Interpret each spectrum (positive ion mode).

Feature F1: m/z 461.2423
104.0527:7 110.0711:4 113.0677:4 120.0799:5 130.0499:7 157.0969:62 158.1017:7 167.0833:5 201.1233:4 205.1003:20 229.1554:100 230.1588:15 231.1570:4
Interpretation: Ion formula C20H37N4O6S+; adduct and structure open. Likely class: Carboxylic acids and derivatives. (p = 0.99). RT = 188 s

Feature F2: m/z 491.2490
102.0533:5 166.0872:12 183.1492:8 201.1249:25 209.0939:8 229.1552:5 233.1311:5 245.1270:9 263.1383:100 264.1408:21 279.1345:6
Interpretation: Likely formula C24H34N4O7 ([M+H]+, ion C24H35N4O7+). Likely class: Carboxylic acids and derivatives. (p = 0.97). RT = 189 s.
Candidates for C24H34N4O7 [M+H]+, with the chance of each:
  CCC(C)C(NC(=O)C(N)CC(=O)O)C(=O)N1CCCC1C(=O)NC(Cc1ccccc1)C(=O)O (14%)
  CC(C)C(NC(=O)C(N)CCC(=O)O)C(=O)N1CCCC1C(=O)NC(Cc1ccccc1)C(=O)O (in silico) (12%)
  other (74%)

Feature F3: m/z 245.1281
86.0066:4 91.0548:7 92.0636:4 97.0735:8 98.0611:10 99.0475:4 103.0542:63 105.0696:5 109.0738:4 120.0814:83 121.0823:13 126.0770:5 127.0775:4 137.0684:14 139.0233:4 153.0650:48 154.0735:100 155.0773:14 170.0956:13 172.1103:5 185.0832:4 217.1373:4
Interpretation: Ion formula C14H17N2O2+; adduct and structure open. Likely class: Carboxylic acids and derivatives. (p = 1.00). RT = 189 s

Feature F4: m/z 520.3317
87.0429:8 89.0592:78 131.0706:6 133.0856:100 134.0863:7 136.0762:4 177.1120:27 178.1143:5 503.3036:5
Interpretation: C22H46O12, [M+NH4]+: undecaethylene glycol or an isomer (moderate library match). OCCOCCOCCOCCOCCOCCOCCOCCOCCOCCOCCO. RT = 191 s

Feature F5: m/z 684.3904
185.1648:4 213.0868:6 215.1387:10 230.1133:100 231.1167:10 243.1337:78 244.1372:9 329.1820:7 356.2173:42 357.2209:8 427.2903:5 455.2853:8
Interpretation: Likely formula C31H53N7O10 ([M+H]+, ion C31H54N7O10+). Likely class: Carboxylic acids and derivatives. (p = 0.94). RT = 194 s

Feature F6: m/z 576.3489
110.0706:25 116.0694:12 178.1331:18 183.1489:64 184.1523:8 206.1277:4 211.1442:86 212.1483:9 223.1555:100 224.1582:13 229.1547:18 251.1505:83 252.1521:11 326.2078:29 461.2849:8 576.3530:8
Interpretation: Likely formula C28H45N7O6 ([M+H]+, ion C28H46N7O6+). Likely class: Polypeptides. (p = 1.00). RT = 194 s.
Candidates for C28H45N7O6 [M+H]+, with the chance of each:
  CC(C)CC(NC(=O)C1CCCN1C(=O)C(CC(C)C)NC(=O)C(N)Cc1cnc[nH]1)C(=O)N1CCCC1C(=O)O (13%)
  CCC(C)C(NC(=O)C1CCCN1C(=O)C(NC(=O)C(N)Cc1cnc[nH]1)C(C)CC)C(=O)N1CCCC1C(=O)O (in silico) (4%)
  CCC(C)C(NC(=O)C(N)Cc1cnc[nH]1)C(=O)N1CCCC1C(=O)NC(CC(C)C)C(=O)N1CCCC1C(=O)O (in silico) (3%)
  other (80%)

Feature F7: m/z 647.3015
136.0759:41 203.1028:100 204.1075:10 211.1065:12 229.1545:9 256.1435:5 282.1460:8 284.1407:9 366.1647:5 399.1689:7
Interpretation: Likely formula C30H42N6O10 ([M+H]+, ion C30H43N6O10+). Likely class: Polypeptides. (p = 0.94). RT = 195 s.
Candidates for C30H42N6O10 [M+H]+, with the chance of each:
  CC(NC(=O)C(NC(=O)C1CCC(=O)N1)C(C)C)C(=O)NC(Cc1ccc(O)cc1)C(=O)N1CCCC1C(=O)NC(CO)C(=O)O (in silico) (17%)
  other (83%)

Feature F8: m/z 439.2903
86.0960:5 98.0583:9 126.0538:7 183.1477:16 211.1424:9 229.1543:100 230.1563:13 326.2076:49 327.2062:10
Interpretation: Likely formula C22H38N4O5 ([M+H]+, ion C22H39N4O5+). Likely class: Polypeptides. (p = 0.97). RT = 197 s.
Candidates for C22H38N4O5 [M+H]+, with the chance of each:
  CC(C)CC(N)C(=O)N1CCCC1C(=O)N1CCCC1C(=O)NC(CC(C)C)C(=O)O (13%)
  CCC(C)C(N)C(=O)N1CCCC1C(=O)N1CCCC1C(=O)NC(CC(C)C)C(=O)O (in silico) (6%)
  CCC(C)C(N)C(=O)N1CCCC1C(=O)N1CCCC1C(=O)NC(C(=O)O)C(C)CC (in silico) (5%)
  CCC(C)C(NC(=O)C1CCCN1C(=O)C1CCCN1C(=O)C(N)CC(C)C)C(=O)O (in silico) (4%)
  other (72%)

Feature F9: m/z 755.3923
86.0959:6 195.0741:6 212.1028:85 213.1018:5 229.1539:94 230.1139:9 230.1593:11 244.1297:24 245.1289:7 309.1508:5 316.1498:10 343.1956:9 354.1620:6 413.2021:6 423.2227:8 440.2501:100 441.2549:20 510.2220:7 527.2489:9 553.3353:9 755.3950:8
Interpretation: Likely formula C33H54N8O12 ([M+H]+, ion C33H55N8O12+). (p = 0.97). RT = 198 s

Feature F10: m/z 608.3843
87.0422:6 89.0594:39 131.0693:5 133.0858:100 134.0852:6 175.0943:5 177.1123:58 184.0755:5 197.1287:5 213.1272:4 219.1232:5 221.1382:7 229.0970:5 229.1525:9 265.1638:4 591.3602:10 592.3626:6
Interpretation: C26H54O14, seen as [M+NH4]+; assigned to HO-PEG13-OH, OCCOCCOCCOCCOCCOCCOCCOCCOCCOCCOCCOCCOCCO. Likely class: Organooxygen compounds. (p = 0.92). RT = 198 s.
Candidates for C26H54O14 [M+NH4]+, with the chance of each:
  HO-PEG13-OH, OCCOCCOCCOCCOCCOCCOCCOCCOCCOCCOCCOCCOCCO (92%)
  other (8%)

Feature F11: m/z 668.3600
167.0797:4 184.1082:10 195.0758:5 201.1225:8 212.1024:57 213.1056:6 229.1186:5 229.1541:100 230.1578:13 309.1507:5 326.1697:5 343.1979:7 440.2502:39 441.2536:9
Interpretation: Likely formula C30H49N7O10 ([M+H]+, ion C30H50N7O10+). Likely class: Peptidomimetics. (p = 1.00). RT = 200 s

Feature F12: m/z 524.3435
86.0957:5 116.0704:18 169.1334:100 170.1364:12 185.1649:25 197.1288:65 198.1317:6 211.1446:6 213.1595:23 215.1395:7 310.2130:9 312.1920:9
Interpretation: Likely formula C26H45N5O6 ([M+H]+, ion C26H46N5O6+). (p = 1.00). RT = 202 s.
Candidates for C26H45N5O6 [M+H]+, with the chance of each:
  CC(C)CC(NC(=O)C(N)C(C)C)C(=O)N1CCCC1C(=O)NC(C(=O)N1CCCC1C(=O)O)C(C)C (45%)
  CCC(C)C(NC(=O)C(N)C(C)C)C(=O)N1CCCC1C(=O)NC(C(=O)N1CCCC1C(=O)O)C(C)C (in silico) (5%)
  other (50%)

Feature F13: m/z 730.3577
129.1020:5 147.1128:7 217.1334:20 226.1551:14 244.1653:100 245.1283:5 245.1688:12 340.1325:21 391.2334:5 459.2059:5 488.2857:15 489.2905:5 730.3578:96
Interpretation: Likely formula C35H51N7O8S ([M+H]+, ion C35H52N7O8S+). (p = 0.96). RT = 206 s.
Candidates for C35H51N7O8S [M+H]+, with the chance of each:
  CSCCC(NC(=O)C1CCC(=O)N1)C(=O)N1CCCC1C(=O)NC(Cc1ccccc1)C(=O)N1CCCC1C(=O)NC(CCCCN)C(=O)O (in silico) (23%)
  other (77%)

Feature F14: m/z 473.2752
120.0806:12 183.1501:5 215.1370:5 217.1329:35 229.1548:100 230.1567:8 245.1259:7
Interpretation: Likely formula C25H36N4O5 ([M+H]+, ion C25H37N4O5+). Likely class: Polypeptides. (p = 0.96). RT = 218 s.
Candidates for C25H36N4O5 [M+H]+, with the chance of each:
  CCC(C)C(NC(=O)C1CCCN1C(=O)C(Cc1ccccc1)NC(=O)C1CCCN1)C(=O)O (in silico) (19%)
  CC(C)CC(NC(=O)C1CCCN1C(=O)C(Cc1ccccc1)NC(=O)C1CCCN1)C(=O)O (in silico) (3%)
  other (78%)

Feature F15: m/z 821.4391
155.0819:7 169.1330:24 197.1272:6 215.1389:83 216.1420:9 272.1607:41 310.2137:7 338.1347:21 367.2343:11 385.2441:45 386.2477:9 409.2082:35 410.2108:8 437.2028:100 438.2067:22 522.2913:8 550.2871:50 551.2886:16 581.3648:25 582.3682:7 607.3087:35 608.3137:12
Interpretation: Likely formula C38H60N8O12 ([M+H]+, ion C38H61N8O12+). Likely class: Polypeptides. (p = 0.93). RT = 220 s.
Candidates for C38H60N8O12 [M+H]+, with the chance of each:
  CC(C)CC(NC(=O)C(NC(=O)C1CCCN1C(=O)C(CCC(=O)O)NC(=O)C1CCC(=O)N1)C(C)C)C(=O)NCC(=O)N1CCCC1C(=O)NC(C(=O)O)C(C)C (in silico) (20%)
  other (80%)

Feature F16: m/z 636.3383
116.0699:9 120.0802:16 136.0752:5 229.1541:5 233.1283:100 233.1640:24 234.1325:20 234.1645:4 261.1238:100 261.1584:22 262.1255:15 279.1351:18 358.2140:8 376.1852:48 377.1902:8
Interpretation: Likely formula C34H45N5O7 ([M+H]+, ion C34H46N5O7+). (p = 1.00). RT = 221 s.
Candidates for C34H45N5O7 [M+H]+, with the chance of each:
  CCC(C)C(NC(=O)C(N)Cc1ccccc1)C(=O)N1CCCC1C(=O)NC(Cc1ccc(O)cc1)C(=O)N1CCCC1C(=O)O (in silico) (7%)
  CC(C)CC(NC(=O)C(N)Cc1ccccc1)C(=O)N1CCCC1C(=O)NC(Cc1ccc(O)cc1)C(=O)N1CCCC1C(=O)O (in silico) (5%)
  other (88%)

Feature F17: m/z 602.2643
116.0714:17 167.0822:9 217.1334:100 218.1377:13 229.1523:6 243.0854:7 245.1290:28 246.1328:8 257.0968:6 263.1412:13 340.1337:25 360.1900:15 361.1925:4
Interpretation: Likely formula C29H39N5O7S ([M+H]+, ion C29H40N5O7S+). (p = 0.96). RT = 236 s.
Candidates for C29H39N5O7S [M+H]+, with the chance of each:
  CSCCC(NC(=O)C1CCC(=O)N1)C(=O)N1CCCC1C(=O)NC(Cc1ccccc1)C(=O)N1CCCC1C(=O)O (in silico) (22%)
  other (78%)

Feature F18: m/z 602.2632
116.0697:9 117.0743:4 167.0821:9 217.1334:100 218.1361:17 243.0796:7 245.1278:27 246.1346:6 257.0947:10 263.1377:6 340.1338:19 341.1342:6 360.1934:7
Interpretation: Likely formula C29H39N5O7S ([M+H]+, ion C29H40N5O7S+). (p = 0.95). RT = 238 s.
Candidates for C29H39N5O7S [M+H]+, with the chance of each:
  CSCCC(NC(=O)C1CCC(=O)N1)C(=O)N1CCCC1C(=O)NC(Cc1ccccc1)C(=O)N1CCCC1C(=O)O (in silico) (22%)
  other (78%)

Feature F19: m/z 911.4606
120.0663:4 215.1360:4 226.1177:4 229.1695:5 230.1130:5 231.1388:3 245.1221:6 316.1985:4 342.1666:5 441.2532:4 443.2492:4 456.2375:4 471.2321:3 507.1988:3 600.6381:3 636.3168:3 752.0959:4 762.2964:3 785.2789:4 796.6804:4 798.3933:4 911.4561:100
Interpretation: Ion formula C46H64N8NaO10+; adduct and structure open. Another ion of the same compound would help confirm this. (p = 0.97). RT = 243 s

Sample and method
MS platform: maXis
Treatment: Leucochoic acid
Setting: bioreactor
Time: 6 h
Data set: Bile Acid Bioreactor Samples
